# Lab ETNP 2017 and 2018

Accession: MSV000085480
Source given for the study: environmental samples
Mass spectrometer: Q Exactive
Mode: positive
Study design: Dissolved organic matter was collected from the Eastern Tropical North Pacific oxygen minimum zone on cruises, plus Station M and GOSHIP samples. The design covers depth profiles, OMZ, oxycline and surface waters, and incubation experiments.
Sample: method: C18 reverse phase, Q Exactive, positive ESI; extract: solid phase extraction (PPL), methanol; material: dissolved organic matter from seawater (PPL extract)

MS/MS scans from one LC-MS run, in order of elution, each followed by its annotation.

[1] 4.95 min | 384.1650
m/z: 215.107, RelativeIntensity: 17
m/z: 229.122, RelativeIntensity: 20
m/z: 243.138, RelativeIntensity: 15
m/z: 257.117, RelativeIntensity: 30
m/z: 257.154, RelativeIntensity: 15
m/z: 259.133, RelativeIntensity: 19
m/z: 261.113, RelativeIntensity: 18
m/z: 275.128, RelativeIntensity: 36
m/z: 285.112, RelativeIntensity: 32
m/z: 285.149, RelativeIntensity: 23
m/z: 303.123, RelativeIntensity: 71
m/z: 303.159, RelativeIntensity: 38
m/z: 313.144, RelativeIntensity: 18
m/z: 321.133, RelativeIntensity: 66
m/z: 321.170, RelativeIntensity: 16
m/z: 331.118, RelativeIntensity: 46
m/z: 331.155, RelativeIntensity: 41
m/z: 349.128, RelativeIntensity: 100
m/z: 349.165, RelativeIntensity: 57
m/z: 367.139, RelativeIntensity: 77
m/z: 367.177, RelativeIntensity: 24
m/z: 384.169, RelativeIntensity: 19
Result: The ion is C18H26NO8+. Estimated probability 1.00.
Fragment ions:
  215.107 = C14H15O2+
  229.122 = C15H17O2+
  243.138 = C16H19O2+
  257.117 = C16H17O3+
  257.154 = C17H21O2+
  259.133 = C16H19O3+
  261.113 = C15H17O4+
  275.128 = C16H19O4+
  285.112 = C17H17O4+ loss of CH9NO4
  303.123 = C17H19O5+ loss of CH7NO3
  321.133 = C17H21O6+ loss of CH5NO2
  331.118 = C18H19O6+ loss of 2 H2O + NH3
  349.128 = C18H21O7+ loss of H2O + NH3
  367.139 = C18H23O8+ loss of NH3
  384.169 = C18H26NO8+ (precursor)

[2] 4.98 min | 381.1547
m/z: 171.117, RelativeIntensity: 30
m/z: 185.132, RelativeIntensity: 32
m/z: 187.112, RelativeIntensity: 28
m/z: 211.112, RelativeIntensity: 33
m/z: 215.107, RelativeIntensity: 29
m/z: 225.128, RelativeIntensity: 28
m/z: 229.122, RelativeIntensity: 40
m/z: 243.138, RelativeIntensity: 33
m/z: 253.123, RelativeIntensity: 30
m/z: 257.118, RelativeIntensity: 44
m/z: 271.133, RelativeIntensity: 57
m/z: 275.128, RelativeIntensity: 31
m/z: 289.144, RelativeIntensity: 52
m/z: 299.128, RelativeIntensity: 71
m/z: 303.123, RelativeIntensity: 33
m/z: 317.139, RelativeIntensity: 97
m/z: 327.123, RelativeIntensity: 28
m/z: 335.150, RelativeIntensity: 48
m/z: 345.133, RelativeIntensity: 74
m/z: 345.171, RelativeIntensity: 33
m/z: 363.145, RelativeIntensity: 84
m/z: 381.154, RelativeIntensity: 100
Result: The ion is C19H25O8+. Estimated probability 1.00.
Fragment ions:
  171.117 = C13H15+
  185.132 = C14H17+
  187.112 = C13H15O+
  211.112 = C15H15O+
  215.107 = C14H15O2+
  225.128 = C16H17O+
  229.122 = C15H17O2+
  243.138 = C16H19O2+
  253.123 = C17H17O2+
  257.118 = C16H17O3+
  271.133 = C17H19O3+
  275.128 = C16H19O4+
  289.144 = C17H21O4+ loss of C2H4O4
  299.128 = C18H19O4+ loss of CH6O4
  303.123 = C17H19O5+ loss of C2H6O3
  317.139 = C18H21O5+ loss of CH2O2 + H2O
  327.123 = C19H19O5+ loss of 3 H2O
  335.150 = C18H23O6+ loss of CH2O2
  345.133 = C19H21O6+ loss of 2 H2O
  363.145 = C19H23O7+ loss of H2O
  381.154 = C19H25O8+ (precursor)

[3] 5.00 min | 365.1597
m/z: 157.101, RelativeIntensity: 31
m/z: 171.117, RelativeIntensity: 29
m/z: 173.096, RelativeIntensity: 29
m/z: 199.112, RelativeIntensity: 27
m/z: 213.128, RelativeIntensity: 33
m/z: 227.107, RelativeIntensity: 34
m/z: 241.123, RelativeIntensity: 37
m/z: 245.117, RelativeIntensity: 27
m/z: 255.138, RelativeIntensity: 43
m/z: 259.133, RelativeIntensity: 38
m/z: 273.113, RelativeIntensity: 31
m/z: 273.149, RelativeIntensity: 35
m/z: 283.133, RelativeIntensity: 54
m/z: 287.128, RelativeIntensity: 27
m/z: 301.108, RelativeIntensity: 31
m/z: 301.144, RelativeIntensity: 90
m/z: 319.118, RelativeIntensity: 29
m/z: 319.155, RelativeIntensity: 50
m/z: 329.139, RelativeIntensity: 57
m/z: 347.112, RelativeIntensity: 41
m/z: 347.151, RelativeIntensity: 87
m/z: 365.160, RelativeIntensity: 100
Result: Ion C19H25O7+, likely [M+H]+ of C19H24O7; structure open. Estimated probability 0.91.
Fragment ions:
  157.101 = C12H13+
  171.117 = C13H15+
  173.096 = C12H13O+
  199.112 = C14H15O+
  213.128 = C15H17O+
  227.107 = C15H15O2+
  241.123 = C16H17O2+
  245.117 = C15H17O3+
  255.138 = C17H19O2+
  259.133 = C16H19O3+
  273.113 = C16H17O4+ loss of C3H8O3
  273.149 = C17H21O3+ loss of C2H4O4
  283.133 = C18H19O3+ loss of CH6O4
  287.128 = C17H19O4+ loss of C2H6O3
  301.108 = C17H17O5+ loss of C2H8O2
  301.144 = C18H21O4+ loss of CH2O2 + H2O
  319.118 = C17H19O6+ loss of C2H6O
  319.155 = C18H23O5+ loss of CH2O2
  329.139 = C19H21O5+ loss of 2 H2O
  365.160 = C19H25O7+ (precursor)

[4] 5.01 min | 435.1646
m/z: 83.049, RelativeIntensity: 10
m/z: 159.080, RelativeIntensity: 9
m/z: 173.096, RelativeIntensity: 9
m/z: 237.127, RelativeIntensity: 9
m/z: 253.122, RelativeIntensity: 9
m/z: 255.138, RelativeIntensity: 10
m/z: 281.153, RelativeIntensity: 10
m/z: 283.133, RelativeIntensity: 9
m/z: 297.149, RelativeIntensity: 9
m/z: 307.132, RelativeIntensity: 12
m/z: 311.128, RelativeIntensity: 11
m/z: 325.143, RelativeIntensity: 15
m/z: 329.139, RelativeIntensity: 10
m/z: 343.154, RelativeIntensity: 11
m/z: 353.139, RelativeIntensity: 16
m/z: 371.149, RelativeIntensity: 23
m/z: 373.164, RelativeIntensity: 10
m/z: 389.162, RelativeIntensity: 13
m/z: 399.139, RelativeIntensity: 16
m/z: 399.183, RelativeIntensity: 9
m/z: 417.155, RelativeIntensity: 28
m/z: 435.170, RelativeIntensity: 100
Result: Unassigned.

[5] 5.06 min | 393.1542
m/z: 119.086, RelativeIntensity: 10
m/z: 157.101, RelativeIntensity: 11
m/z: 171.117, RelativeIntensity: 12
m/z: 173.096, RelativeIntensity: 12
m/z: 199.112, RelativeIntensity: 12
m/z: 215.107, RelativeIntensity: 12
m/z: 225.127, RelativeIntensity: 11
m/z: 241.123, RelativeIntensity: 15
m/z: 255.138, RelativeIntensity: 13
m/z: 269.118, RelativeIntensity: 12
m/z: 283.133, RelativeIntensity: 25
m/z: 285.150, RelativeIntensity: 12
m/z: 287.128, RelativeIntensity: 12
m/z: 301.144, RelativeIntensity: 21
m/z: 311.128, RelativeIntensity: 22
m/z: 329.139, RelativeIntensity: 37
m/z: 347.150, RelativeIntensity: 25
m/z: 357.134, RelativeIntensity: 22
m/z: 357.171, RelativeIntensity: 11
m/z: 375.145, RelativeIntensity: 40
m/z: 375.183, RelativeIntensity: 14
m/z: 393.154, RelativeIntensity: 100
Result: The ion is C20H25O8+. Estimated probability 1.00.
Fragment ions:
  119.086 = C9H11+
  157.101 = C12H13+
  171.117 = C13H15+
  173.096 = C12H13O+
  199.112 = C14H15O+
  215.107 = C14H15O2+
  225.127 = C16H17O+
  241.123 = C16H17O2+
  255.138 = C17H19O2+
  269.118 = C17H17O3+
  283.133 = C18H19O3+
  285.150 = C18H21O3+
  287.128 = C17H19O4+
  301.144 = C18H21O4+ loss of C2H4O4
  311.128 = C19H19O4+ loss of CH6O4
  329.139 = C19H21O5+ loss of CH2O2 + H2O
  347.150 = C19H23O6+ loss of CH2O2
  357.134 = C20H21O6+ loss of 2 H2O
  375.145 = C20H23O7+ loss of H2O
  393.154 = C20H25O8+ (precursor)

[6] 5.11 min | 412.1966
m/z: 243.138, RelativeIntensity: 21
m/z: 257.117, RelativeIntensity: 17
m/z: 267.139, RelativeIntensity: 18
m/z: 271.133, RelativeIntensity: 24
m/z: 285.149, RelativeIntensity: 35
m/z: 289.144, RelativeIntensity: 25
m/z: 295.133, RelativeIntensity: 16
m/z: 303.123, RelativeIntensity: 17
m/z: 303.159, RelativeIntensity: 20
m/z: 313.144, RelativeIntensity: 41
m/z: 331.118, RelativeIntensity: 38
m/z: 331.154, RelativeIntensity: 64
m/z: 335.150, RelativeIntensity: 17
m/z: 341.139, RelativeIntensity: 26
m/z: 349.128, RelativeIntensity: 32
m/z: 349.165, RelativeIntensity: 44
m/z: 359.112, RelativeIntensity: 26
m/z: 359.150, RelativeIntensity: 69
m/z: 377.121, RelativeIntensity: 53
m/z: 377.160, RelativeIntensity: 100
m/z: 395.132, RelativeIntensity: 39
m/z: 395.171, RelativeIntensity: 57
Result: Ion C20H30NO8+, likely [M+NH4]+ of C20H26O8; structure open. Estimated probability 0.94.
Fragment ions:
  243.138 = C16H19O2+
  271.133 = C17H19O3+
  285.149 = C18H21O3+
  289.144 = C17H21O4+
  295.133 = C19H19O3+
  303.123 = C17H19O5+
  303.159 = C18H23O4+
  313.144 = C19H21O4+ loss of CH9NO4
  331.118 = C18H19O6+ loss of C2H11NO2
  331.154 = C19H23O5+ loss of CH7NO3
  335.150 = C18H23O6+ loss of C2H7NO2
  341.139 = C20H21O5+ loss of H9NO3
  349.128 = C18H21O7+ loss of C2H9NO
  349.165 = C19H25O6+ loss of CH5NO2
  359.150 = C20H23O6+ loss of 2 H2O + NH3
  377.160 = C20H25O7+ loss of H2O + NH3
  395.171 = C20H27O8+ loss of NH3

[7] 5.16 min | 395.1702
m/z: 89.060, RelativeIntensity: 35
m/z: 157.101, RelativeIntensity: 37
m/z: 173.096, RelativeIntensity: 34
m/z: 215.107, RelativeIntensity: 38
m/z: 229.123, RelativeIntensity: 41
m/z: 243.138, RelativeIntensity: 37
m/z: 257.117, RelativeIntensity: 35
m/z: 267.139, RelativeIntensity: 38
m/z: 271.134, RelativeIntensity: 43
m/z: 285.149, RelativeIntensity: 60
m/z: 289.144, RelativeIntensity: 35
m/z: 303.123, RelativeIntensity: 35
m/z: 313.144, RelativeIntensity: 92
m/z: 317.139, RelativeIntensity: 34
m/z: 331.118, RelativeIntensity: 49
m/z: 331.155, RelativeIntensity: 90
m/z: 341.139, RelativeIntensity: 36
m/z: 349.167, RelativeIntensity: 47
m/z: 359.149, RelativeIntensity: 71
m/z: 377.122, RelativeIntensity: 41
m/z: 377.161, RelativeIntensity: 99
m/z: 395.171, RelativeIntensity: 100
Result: The ion is C20H27O8+. Likely class: Prenol lipids. Estimated probability 1.00.
Fragment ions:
  89.060 = C4H9O2+
  157.101 = C12H13+
  173.096 = C12H13O+
  215.107 = C14H15O2+
  229.123 = C15H17O2+
  243.138 = C16H19O2+
  257.117 = C16H17O3+
  267.139 = C18H19O2+
  271.134 = C17H19O3+
  285.149 = C18H21O3+
  289.144 = C17H21O4+
  303.123 = C17H19O5+ loss of C3H8O3
  313.144 = C19H21O4+ loss of CH6O4
  317.139 = C18H21O5+ loss of C2H6O3
  331.118 = C18H19O6+ loss of C2H8O2
  331.155 = C19H23O5+ loss of CH2O2 + H2O
  341.139 = C20H21O5+ loss of 3 H2O
  359.149 = C20H23O6+ loss of 2 H2O
  377.161 = C20H25O7+ loss of H2O
  395.171 = C20H27O8+ (precursor)

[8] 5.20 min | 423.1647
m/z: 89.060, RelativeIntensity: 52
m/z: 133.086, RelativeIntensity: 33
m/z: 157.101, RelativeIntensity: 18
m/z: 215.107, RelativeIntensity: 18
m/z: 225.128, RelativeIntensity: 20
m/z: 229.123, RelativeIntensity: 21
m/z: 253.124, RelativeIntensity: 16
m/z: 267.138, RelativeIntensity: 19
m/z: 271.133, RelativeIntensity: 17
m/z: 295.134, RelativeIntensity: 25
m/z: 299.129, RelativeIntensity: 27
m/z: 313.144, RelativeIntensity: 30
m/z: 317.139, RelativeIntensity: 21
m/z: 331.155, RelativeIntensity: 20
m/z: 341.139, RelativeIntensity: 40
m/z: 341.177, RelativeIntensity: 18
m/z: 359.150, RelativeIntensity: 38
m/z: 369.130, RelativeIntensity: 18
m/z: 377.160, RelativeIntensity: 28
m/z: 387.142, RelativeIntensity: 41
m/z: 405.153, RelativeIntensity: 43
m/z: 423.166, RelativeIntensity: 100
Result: Ion C21H27O9+, likely [M+H]+ of C21H26O9; structure open. Estimated probability 0.92.
Fragment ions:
  89.060 = C4H9O2+
  133.086 = C6H13O3+
  157.101 = C12H13+
  215.107 = C14H15O2+
  225.128 = C16H17O+
  229.123 = C15H17O2+
  267.138 = C18H19O2+
  271.133 = C17H19O3+
  295.134 = C19H19O3+
  299.129 = C18H19O4+
  313.144 = C19H21O4+
  317.139 = C18H21O5+
  331.155 = C19H23O5+ loss of C2H4O4
  341.139 = C20H21O5+ loss of CH6O4
  359.150 = C20H23O6+ loss of CH2O2 + H2O
  377.160 = C20H25O7+ loss of CH2O2
  423.166 = C21H27O9+ (precursor)

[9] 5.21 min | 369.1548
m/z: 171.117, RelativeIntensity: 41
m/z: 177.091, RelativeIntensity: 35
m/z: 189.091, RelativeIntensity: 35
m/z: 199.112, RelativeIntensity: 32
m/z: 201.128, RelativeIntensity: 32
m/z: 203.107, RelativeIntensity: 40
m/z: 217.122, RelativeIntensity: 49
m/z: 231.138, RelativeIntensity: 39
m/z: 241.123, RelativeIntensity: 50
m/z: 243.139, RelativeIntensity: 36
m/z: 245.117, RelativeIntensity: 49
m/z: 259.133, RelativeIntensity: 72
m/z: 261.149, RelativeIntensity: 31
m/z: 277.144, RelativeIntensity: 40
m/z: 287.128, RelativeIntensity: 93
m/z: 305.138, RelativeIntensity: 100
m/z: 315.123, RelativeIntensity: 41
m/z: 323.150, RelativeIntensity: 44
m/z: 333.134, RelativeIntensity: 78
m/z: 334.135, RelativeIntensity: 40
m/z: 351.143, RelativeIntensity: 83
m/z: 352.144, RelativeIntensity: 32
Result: Ion C18H25O8+, likely [M+H]+ of C18H24O8; structure open. Estimated probability 0.97.
Fragment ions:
  171.117 = C13H15+
  177.091 = C11H13O2+
  189.091 = C12H13O2+
  199.112 = C14H15O+
  201.128 = C14H17O+
  203.107 = C13H15O2+
  217.122 = C14H17O2+
  231.138 = C15H19O2+
  241.123 = C16H17O2+
  243.139 = C16H19O2+
  245.117 = C15H17O3+
  259.133 = C16H19O3+
  261.149 = C16H21O3+
  277.144 = C16H21O4+ loss of C2H4O4
  287.128 = C17H19O4+ loss of CH6O4
  305.138 = C17H21O5+ loss of CH2O2 + H2O
  315.123 = C18H19O5+ loss of 3 H2O
  323.150 = C17H23O6+ loss of CH2O2
  333.134 = C18H21O6+ loss of 2 H2O
  351.143 = C18H23O7+ loss of H2O

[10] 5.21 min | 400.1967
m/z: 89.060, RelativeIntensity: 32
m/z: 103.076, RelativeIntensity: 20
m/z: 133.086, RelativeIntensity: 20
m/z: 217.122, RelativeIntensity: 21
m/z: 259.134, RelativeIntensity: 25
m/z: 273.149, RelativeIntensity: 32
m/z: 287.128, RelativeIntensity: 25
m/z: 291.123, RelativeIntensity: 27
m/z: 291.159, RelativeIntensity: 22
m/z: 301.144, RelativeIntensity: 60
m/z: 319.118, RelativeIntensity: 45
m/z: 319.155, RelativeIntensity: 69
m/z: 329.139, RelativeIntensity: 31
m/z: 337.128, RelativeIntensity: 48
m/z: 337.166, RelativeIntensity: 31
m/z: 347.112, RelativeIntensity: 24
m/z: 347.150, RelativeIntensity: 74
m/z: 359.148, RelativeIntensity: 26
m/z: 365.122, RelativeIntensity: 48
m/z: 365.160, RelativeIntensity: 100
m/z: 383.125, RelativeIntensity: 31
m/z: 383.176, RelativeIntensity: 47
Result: Ion C19H30NO8+, likely [M+NH4]+ of C19H26O8; structure open. Estimated probability 0.96.
Fragment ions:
  89.060 = C4H9O2+
  103.076 = C5H11O2+
  133.086 = C6H13O3+
  217.122 = C14H17O2+
  259.134 = C16H19O3+
  273.149 = C17H21O3+
  287.128 = C17H19O4+
  291.123 = C16H19O5+
  291.159 = C17H23O4+
  301.144 = C18H21O4+ loss of CH9NO4
  319.118 = C17H19O6+ loss of C2H11NO2
  319.155 = C18H23O5+ loss of CH7NO3
  329.139 = C19H21O5+ loss of H9NO3
  337.128 = C17H21O7+ loss of C2H9NO
  337.166 = C18H25O6+ loss of CH5NO2
  347.150 = C19H23O6+ loss of 2 H2O + NH3
  365.160 = C19H25O7+ loss of H2O + NH3

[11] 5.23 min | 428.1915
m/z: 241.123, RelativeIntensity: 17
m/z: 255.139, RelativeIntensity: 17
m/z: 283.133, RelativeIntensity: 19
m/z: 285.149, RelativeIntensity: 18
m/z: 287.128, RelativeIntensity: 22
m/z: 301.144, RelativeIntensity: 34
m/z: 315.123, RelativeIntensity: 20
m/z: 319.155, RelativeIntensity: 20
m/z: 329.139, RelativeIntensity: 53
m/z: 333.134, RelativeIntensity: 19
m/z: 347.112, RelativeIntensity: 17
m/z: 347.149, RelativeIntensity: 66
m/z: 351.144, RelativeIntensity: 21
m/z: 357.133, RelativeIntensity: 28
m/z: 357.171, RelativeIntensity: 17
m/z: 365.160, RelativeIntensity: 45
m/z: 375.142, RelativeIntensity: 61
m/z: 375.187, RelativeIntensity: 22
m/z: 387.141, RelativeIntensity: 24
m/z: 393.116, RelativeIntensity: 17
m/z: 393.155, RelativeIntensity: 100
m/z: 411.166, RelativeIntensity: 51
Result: Ion C20H30NO9+, likely [M+NH4]+ of C20H26O9; structure open. Estimated probability 0.97.
Fragment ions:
  255.139 = C17H19O2+
  283.133 = C18H19O3+
  285.149 = C18H21O3+
  287.128 = C17H19O4+
  301.144 = C18H21O4+
  315.123 = C18H19O5+
  319.155 = C18H23O5+
  329.139 = C19H21O5+ loss of CH9NO4
  333.134 = C18H21O6+ loss of C2H9NO3
  347.149 = C19H23O6+ loss of CH7NO3
  351.144 = C18H23O7+ loss of C2H7NO2
  357.133 = C20H21O6+ loss of H9NO3
  365.160 = C19H25O7+ loss of CH5NO2
  393.155 = C20H25O8+ loss of H2O + NH3
  411.166 = C20H27O9+ loss of NH3

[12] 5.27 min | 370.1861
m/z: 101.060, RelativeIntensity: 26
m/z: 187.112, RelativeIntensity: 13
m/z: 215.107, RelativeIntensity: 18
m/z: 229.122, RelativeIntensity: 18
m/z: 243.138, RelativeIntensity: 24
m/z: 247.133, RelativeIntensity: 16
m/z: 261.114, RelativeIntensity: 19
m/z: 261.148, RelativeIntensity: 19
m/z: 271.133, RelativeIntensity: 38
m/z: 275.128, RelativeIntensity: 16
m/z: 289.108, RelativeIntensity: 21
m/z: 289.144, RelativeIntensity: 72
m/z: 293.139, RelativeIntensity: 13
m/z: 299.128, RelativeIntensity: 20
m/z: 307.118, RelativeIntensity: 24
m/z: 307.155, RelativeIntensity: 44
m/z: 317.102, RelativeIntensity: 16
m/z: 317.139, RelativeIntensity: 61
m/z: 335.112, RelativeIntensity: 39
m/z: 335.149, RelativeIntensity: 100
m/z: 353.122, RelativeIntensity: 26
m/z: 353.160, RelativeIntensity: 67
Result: Ion C18H28NO7+, likely [M+NH4]+ of C18H24O7; structure open. Estimated probability 0.97.
Fragment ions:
  101.060 = C5H9O2+
  187.112 = C13H15O+
  229.122 = C15H17O2+
  243.138 = C16H19O2+
  247.133 = C15H19O3+
  261.148 = C16H21O3+
  271.133 = C17H19O3+ loss of CH9NO4
  275.128 = C16H19O4+ loss of C2H9NO3
  289.108 = C16H17O5+ loss of C2H11NO2
  289.144 = C17H21O4+ loss of CH7NO3
  293.139 = C16H21O5+ loss of C2H7NO2
  299.128 = C18H19O4+ loss of H9NO3
  307.118 = C16H19O6+ loss of C2H9NO
  307.155 = C17H23O5+ loss of CH5NO2
  317.139 = C18H21O5+ loss of 2 H2O + NH3
  335.149 = C18H23O6+ loss of H2O + NH3
  353.160 = C18H25O7+ loss of NH3

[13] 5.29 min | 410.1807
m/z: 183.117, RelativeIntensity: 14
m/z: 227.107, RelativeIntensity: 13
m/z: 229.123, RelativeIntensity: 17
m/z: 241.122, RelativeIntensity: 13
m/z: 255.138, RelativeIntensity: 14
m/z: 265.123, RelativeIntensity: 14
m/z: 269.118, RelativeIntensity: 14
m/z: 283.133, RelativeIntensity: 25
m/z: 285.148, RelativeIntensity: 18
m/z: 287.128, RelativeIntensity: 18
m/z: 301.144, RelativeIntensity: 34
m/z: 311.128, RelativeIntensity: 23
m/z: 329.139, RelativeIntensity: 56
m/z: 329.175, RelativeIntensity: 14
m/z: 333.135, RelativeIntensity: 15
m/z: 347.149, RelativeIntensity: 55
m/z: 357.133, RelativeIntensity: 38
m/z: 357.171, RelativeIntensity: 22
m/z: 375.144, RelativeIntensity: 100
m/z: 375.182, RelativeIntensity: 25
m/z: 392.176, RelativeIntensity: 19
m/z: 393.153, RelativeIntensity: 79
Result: Ion C20H28NO8+, likely [M+NH4]+ of C20H24O8; structure open. Estimated probability 0.95.
Fragment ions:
  183.117 = C14H15+
  227.107 = C15H15O2+
  229.123 = C15H17O2+
  241.122 = C16H17O2+
  255.138 = C17H19O2+
  265.123 = C18H17O2+
  269.118 = C17H17O3+
  283.133 = C18H19O3+
  285.148 = C18H21O3+
  287.128 = C17H19O4+
  301.144 = C18H21O4+
  311.128 = C19H19O4+ loss of CH9NO4
  329.139 = C19H21O5+ loss of CH7NO3
  347.149 = C19H23O6+ loss of CH5NO2
  357.133 = C20H21O6+ loss of 2 H2O + NH3
  375.144 = C20H23O7+ loss of H2O + NH3

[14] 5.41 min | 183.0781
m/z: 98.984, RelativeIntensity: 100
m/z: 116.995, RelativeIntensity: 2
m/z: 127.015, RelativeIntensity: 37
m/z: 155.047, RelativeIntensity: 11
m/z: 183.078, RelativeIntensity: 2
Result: C6H15O4P, seen as [M+H]+; assigned to Triethyl phosphate, CCOP(=O)(OCC)OCC. Likely class: Organic phosphoric acids and derivatives. Estimated probability 0.98.
Candidates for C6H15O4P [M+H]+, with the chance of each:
  Triethyl phosphate, CCOP(=O)(OCC)OCC, p=0.98
  none of these, p=0.02
Fragment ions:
  98.984 = H4O4P+ loss of C6H12
  127.015 = C2H8O4P+ loss of C4H8
  155.047 = C4H12O4P+ loss of C2H4
  183.078 = C6H16O4P+ (precursor)

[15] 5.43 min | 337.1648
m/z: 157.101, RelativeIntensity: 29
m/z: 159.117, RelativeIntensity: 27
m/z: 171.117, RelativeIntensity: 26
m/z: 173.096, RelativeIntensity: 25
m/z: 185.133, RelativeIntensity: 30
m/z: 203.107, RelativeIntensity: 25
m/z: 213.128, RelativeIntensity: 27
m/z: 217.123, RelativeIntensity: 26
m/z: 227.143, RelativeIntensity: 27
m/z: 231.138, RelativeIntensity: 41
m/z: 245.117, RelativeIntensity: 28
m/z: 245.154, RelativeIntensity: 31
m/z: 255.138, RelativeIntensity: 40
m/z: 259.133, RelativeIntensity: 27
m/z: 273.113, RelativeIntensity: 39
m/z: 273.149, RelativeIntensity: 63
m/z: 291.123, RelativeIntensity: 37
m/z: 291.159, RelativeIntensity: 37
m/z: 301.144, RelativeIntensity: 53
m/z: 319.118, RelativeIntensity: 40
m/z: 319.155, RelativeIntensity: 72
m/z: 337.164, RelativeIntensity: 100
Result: Ion C18H25O6+, likely [M+H]+ of C18H24O6; structure open. Estimated probability 0.94.
Fragment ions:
  157.101 = C12H13+
  159.117 = C12H15+
  171.117 = C13H15+
  173.096 = C12H13O+
  185.133 = C14H17+
  203.107 = C13H15O2+
  213.128 = C15H17O+
  217.123 = C14H17O2+
  227.143 = C16H19O+
  231.138 = C15H19O2+
  245.117 = C15H17O3+ loss of C3H8O3
  245.154 = C16H21O2+ loss of C2H4O4
  255.138 = C17H19O2+ loss of CH6O4
  259.133 = C16H19O3+ loss of C2H6O3
  273.113 = C16H17O4+ loss of C2H8O2
  273.149 = C17H21O3+ loss of CH2O2 + H2O
  291.123 = C16H19O5+ loss of C2H6O
  291.159 = C17H23O4+ loss of CH2O2
  301.144 = C18H21O4+ loss of 2 H2O
  319.155 = C18H23O5+ loss of H2O
  337.164 = C18H25O6+ (precursor)

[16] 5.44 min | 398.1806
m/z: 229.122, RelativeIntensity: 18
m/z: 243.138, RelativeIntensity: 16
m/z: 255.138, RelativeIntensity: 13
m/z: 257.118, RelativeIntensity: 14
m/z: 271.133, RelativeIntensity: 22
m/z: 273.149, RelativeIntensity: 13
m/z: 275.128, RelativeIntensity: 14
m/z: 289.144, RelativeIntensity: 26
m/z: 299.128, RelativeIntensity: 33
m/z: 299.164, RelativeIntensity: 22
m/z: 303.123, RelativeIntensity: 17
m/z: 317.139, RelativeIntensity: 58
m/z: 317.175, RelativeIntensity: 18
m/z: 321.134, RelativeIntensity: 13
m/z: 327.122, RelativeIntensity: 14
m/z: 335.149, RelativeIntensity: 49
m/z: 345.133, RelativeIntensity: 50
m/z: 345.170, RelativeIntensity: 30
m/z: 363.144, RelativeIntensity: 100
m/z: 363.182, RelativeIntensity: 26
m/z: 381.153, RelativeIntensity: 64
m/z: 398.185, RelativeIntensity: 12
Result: Ion C19H28NO8+, likely [M+NH4]+ of C19H24O8; structure open. Estimated probability 0.98.
Fragment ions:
  229.122 = C15H17O2+
  243.138 = C16H19O2+
  255.138 = C17H19O2+
  257.118 = C16H17O3+
  271.133 = C17H19O3+
  273.149 = C17H21O3+
  275.128 = C16H19O4+
  289.144 = C17H21O4+
  299.128 = C18H19O4+ loss of CH9NO4
  303.123 = C17H19O5+ loss of C2H9NO3
  317.139 = C18H21O5+ loss of CH7NO3
  321.134 = C17H21O6+ loss of C2H7NO2
  327.122 = C19H19O5+ loss of H9NO3
  335.149 = C18H23O6+ loss of CH5NO2
  345.133 = C19H21O6+ loss of 2 H2O + NH3
  363.144 = C19H23O7+ loss of H2O + NH3
  398.185 = C19H28NO8+ (precursor)

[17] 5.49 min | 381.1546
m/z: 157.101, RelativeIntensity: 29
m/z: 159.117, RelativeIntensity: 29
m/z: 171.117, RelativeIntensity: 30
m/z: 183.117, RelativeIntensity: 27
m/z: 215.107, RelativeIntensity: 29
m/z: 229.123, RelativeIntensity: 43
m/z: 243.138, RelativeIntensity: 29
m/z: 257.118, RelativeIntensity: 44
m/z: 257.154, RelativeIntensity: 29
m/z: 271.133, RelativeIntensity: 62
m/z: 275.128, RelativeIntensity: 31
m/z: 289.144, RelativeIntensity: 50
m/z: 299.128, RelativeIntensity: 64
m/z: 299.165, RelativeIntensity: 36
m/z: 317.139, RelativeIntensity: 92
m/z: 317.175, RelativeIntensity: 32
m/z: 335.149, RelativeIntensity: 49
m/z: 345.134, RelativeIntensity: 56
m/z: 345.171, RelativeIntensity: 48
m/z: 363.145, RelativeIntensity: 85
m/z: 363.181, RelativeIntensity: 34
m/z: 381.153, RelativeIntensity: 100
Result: The ion is C19H25O8+. Estimated probability 1.00.
Fragment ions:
  157.101 = C12H13+
  159.117 = C12H15+
  171.117 = C13H15+
  183.117 = C14H15+
  215.107 = C14H15O2+
  229.123 = C15H17O2+
  243.138 = C16H19O2+
  257.118 = C16H17O3+
  257.154 = C17H21O2+
  271.133 = C17H19O3+
  275.128 = C16H19O4+
  289.144 = C17H21O4+ loss of C2H4O4
  299.128 = C18H19O4+ loss of CH6O4
  317.139 = C18H21O5+ loss of CH2O2 + H2O
  335.149 = C18H23O6+ loss of CH2O2
  345.134 = C19H21O6+ loss of 2 H2O
  363.145 = C19H23O7+ loss of H2O
  381.153 = C19H25O8+ (precursor)

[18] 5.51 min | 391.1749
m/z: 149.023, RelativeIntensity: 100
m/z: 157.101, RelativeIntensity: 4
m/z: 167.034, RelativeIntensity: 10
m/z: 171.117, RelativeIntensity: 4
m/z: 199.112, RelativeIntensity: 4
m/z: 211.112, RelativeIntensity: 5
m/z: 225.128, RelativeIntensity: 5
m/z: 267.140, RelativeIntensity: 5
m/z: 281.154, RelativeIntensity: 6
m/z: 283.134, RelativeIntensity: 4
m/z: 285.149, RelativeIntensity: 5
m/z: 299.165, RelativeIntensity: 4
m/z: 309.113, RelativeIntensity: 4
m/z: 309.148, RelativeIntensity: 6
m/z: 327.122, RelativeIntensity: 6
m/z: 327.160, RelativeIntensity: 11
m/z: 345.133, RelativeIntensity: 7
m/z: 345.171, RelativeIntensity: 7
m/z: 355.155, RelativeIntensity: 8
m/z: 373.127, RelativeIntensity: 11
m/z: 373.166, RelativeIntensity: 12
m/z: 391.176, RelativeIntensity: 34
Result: Ion C21H27O7+, likely [M+H]+ of C21H26O7; structure open. Estimated probability 0.76.
Candidates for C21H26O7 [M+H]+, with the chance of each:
  Salvinorin B, COC(=O)C1CC(O)C(=O)C2C1(C)CCC1C(=O)OC(c3ccoc3)CC12C, p=0.24
  C=C1CC23CC1(O)CCC2C12C=COC(O1)C(C)(C(=O)OC)C2C3C(=O)OC, p=0.10
  CCOC(=O)C1CC(O)CC2C1C1CC3(OC(c4ccoc4)CC23C)C(=O)O1, p=0.06
  none of these, p=0.60
Fragment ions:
  149.023 = C8H5O3+
  157.101 = C12H13+
  167.034 = C8H7O4+
  171.117 = C13H15+
  199.112 = C14H15O+
  211.112 = C15H15O+
  225.128 = C16H17O+
  281.154 = C19H21O2+
  283.134 = C18H19O3+
  285.149 = C18H21O3+
  299.165 = C19H23O3+ loss of C2H4O4
  309.113 = C19H17O4+ loss of C2H10O3
  309.148 = C20H21O3+ loss of CH6O4
  327.122 = C19H19O5+ loss of C2H8O2
  327.160 = C20H23O4+ loss of CH2O2 + H2O
  345.133 = C19H21O6+ loss of C2H6O
  355.155 = C21H23O5+ loss of 2 H2O
  391.176 = C21H27O7+ (precursor)

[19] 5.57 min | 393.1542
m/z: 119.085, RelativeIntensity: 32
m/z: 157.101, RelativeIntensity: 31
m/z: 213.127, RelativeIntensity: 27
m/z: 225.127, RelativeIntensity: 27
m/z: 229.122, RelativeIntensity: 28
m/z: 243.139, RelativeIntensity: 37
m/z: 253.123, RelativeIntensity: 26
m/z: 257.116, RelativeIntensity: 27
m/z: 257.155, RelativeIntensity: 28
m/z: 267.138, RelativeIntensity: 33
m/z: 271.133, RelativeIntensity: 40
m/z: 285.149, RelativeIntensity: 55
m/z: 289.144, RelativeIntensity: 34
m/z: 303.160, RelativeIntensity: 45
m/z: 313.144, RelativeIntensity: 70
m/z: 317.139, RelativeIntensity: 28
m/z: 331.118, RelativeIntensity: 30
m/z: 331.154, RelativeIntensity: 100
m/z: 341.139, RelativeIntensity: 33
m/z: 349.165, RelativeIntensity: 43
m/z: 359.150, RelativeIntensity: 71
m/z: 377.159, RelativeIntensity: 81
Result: Best ion formula, uncertain: C20H25O8+. Estimated probability 0.86.
Fragment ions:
  119.085 = C9H11+
  157.101 = C12H13+
  213.127 = C15H17O+
  225.127 = C16H17O+
  229.122 = C15H17O2+
  243.139 = C16H19O2+
  253.123 = C17H17O2+
  257.116 = C16H17O3+
  267.138 = C18H19O2+
  271.133 = C17H19O3+
  285.149 = C18H21O3+
  289.144 = C17H21O4+
  303.160 = C18H23O4+ loss of C2H2O4
  313.144 = C19H21O4+ loss of CH4O4
  317.139 = C18H21O5+ loss of C2H4O3
  331.118 = C18H19O6+ loss of C2H6O2
  331.154 = C19H23O5+ loss of CH2O3
  349.165 = C19H25O6+ loss of CO2

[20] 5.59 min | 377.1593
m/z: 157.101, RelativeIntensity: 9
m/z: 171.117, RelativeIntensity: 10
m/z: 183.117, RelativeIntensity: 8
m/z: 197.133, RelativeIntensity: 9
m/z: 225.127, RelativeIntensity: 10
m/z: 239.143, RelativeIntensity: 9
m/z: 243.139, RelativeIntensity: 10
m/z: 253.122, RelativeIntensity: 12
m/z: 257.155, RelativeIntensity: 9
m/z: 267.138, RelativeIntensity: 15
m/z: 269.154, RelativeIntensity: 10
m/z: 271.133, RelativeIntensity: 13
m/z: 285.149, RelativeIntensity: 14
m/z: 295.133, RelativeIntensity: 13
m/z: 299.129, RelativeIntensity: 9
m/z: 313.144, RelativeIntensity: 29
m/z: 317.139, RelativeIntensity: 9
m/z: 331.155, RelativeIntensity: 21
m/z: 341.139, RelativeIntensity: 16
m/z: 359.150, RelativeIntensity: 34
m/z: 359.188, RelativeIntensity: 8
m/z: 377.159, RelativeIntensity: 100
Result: The ion is C20H25O7+. Estimated probability 1.00.
Fragment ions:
  157.101 = C12H13+
  171.117 = C13H15+
  183.117 = C14H15+
  197.133 = C15H17+
  225.127 = C16H17O+
  239.143 = C17H19O+
  243.139 = C16H19O2+
  253.122 = C17H17O2+
  257.155 = C17H21O2+
  267.138 = C18H19O2+
  269.154 = C18H21O2+
  271.133 = C17H19O3+
  285.149 = C18H21O3+ loss of C2H4O4
  295.133 = C19H19O3+ loss of CH6O4
  313.144 = C19H21O4+ loss of CH2O2 + H2O
  317.139 = C18H21O5+ loss of C2H4O2
  331.155 = C19H23O5+ loss of CH2O2
  341.139 = C20H21O5+ loss of 2 H2O
  359.150 = C20H23O6+ loss of H2O
  377.159 = C20H25O7+ (precursor)
